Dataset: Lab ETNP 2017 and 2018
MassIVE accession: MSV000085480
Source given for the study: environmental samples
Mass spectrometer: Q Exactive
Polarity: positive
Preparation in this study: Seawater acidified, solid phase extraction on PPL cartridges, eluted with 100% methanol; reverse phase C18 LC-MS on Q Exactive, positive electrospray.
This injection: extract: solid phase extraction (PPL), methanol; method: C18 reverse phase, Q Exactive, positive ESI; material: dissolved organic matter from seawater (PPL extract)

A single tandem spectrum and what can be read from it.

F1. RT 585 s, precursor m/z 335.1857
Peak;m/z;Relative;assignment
1;335.1842;1000;C19H27O5+ (precursor)
2;317.2118;235;
3;317.1750;168;C19H25O4+ (loss of H2O)
4;303.1599;482;C18H23O4+ (loss of CH4O)
5;285.1490;318;C18H21O3+ (loss of CH6O2)
6;275.1646;208;C17H23O3+ (loss of C2H4O2)
7;257.1534;204;C17H21O2+ (loss of C2H6O3)
8;243.1015;182;
9;215.1430;177;C15H19O+
10;175.1119;250;C12H15O+
11;157.1017;205;C12H13+
12;149.0965;194;C10H13O+
13;133.1016;176;C10H13+
14;129.0550;206;C6H9O3+
15;121.1013;176;C9H13+
16;119.0859;180;C9H11+
17;107.0856;193;C8H11+
18;95.0857;171;C7H11+

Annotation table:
F1 (335.1857): The ion is C19H27O5+.
